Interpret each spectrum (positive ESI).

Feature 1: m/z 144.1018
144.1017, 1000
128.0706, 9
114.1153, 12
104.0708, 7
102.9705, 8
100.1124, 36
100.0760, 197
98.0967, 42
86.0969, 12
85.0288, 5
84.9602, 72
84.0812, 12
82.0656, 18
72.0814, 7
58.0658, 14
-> Composition C7H14NO2+; not identified further. Retention 16 s.
Assigned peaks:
58.0658 C3H8N+ loss of C4H6O2
82.0656 C5H8N+ loss of C2H6O2
84.0812 C5H10N+ loss of C2H4O2
86.0969 C5H12N+ loss of C2H2O2
98.0967 C6H12N+ loss of CH2O2
100.0760 C5H10NO+ loss of C2H4O
100.1124 C6H14N+ loss of CO2
128.0706 C6H10NO2+ loss of CH4
144.1017 C7H14NO2+ precursor

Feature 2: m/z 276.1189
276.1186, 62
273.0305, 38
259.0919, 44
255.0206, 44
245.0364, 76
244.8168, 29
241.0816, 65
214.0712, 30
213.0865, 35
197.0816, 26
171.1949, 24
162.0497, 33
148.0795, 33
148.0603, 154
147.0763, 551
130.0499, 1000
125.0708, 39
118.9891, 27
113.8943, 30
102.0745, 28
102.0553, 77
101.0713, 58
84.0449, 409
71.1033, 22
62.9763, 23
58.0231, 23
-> Composition C10H18N3O6+; not identified further. Retention 19 s.
Assigned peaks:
84.0449 C4H6NO+
101.0713 C4H9N2O+
102.0553 C4H8NO2+
130.0499 C5H8NO3+
147.0763 C5H11N2O3+
148.0603 C5H10NO4+
241.0816 C10H13N2O5+ loss of H2O + NH3
259.0919 C10H15N2O6+ loss of NH3
276.1186 C10H18N3O6+ precursor

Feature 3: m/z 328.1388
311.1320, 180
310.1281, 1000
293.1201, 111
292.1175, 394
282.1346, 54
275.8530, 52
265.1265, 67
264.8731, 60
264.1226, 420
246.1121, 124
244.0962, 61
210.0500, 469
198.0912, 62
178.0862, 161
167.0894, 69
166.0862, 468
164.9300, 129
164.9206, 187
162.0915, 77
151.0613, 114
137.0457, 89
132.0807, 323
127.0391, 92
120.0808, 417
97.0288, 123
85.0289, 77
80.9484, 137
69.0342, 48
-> Likely formula C15H21NO7 ([M+H]+, ion C15H22NO7+). Retention 29 s.
Assigned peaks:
69.0342 C4H5O+
85.0289 C4H5O2+
97.0288 C5H5O2+
120.0808 C8H10N+
127.0391 C6H7O3+
132.0807 C9H10N+
162.0915 C10H12NO+
166.0862 C9H12NO2+
178.0862 C10H12NO2+
198.0912 C13H12NO+
244.0962 C14H14NO3+ loss of CH8O4
246.1121 C14H16NO3+ loss of CH6O4
264.1226 C14H18NO4+ loss of CH2O2 + H2O
282.1346 C14H20NO5+ loss of CH2O2
292.1175 C15H18NO5+ loss of 2 H2O
310.1281 C15H20NO6+ loss of H2O

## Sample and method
Organism or sample type: Homo sapiens
MS platform: Q Exactive
Study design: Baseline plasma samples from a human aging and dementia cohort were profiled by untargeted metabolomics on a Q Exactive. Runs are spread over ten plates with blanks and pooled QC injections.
Sample: material: blood plasma
Dataset: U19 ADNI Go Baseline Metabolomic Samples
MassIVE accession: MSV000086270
